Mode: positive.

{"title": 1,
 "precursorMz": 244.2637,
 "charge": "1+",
 "ions": [[244.2630,1.00,"C15H34NO+ precursor"],[57.0706,0.25,"C4H9+"],[62.0607,0.20,"C2H8NO+"],[71.0861,0.15,"C5H11+"],[85.1016,0.07,"C6H13+"],[84.9603,0.05],[226.1804,0.03],[73.0427,0.02],[56.9653,0.02],[72.9578,0.02],[133.8826,0.01]]}
ID: Likely formula C15H33NO ([M+H]+, ion C15H34NO+). RT 309 s.

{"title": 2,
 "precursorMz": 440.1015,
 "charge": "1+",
 "ions": [[399.0748,1.00,"C17H19O9S+ (loss of C2H3N)"],[197.0121,0.49,"C5H9O6S+"],[149.0596,0.47,"C9H9O2+"],[105.0337,0.39,"C7H5O+"],[215.0226,0.19,"C5H11O7S+"],[179.0009,0.16,"C5H7O5S+"],[267.0528,0.07,"C9H15O7S+"],[417.0846,0.05],[220.0268,0.05,"C7H10NO5S+"],[56.9655,0.05],[371.0786,0.05],[399.0241,0.05],[285.0631,0.04,"C9H17O8S+"],[213.2489,0.03],[233.9238,0.03]]}
ID: Precursor ion composition C19H22NO9S+; no structure assigned. RT 356 s.

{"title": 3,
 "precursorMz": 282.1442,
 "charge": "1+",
 "ions": [[212.0663,1.00,"C8H10N3O4+ (*Nc1c([N+](=O)[O-])cc(C)c(C)c1[N+](=O)[O-])"],[194.0561,0.20,"C8H8N3O3+ (loss of C5H12O)"],[71.0859,0.05,"C5H11+ (*C(CC)CC)"],[134.0967,0.04],[119.0605,0.04,"C7H7N2+"],[177.0531,0.04],[178.0604,0.04],[149.0573,0.03],[91.0420,0.03],[195.0637,0.03],[57.0706,0.03],[148.0630,0.03],[80.0501,0.03,"C5H6N+"],[118.0530,0.02]]}
ID: Level 2: Pendimethalin | C13H19N3O4 | [M+H]+ | CCC(CC)Nc1c([N+](=O)[O-])cc(C)c(C)c1[N+](=O)[O-] Stereochemistry is not determined. Class: Benzenoids / Benzene and substituted derivatives. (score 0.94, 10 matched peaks). RT 430 s.

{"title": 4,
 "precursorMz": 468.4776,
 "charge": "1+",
 "ions": [[468.4761,1.00,"C30H62NO2+ precursor"],[57.0706,0.31,"C4H9+"],[226.2526,0.31,"C15H32N+"],[269.2469,0.23,"C17H33O2+"],[254.2833,0.23,"C17H36N+"],[241.2156,0.17,"C15H29O2+"],[71.0861,0.13,"C5H11+"],[244.2632,0.10,"C15H34NO+"],[85.1014,0.08,"C6H13+"],[272.2942,0.04,"C17H38NO+"],[62.0608,0.03,"C2H8NO+"],[344.1999,0.02],[69.0703,0.02,"C5H9+"]]}
ID: Formula C30H61NO2 ([M+H]+), rings plus double bonds: 1. No structure assigned. RT 717 s.

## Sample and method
MS platform: Q Exactive Plus
Setting: city: Blue Springs
Material: backyard soil
State: MO
Extract: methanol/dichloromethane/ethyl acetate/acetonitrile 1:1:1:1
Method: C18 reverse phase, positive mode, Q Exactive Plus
Dataset: Universtiy of Oklahoma USA soils 2019
Repository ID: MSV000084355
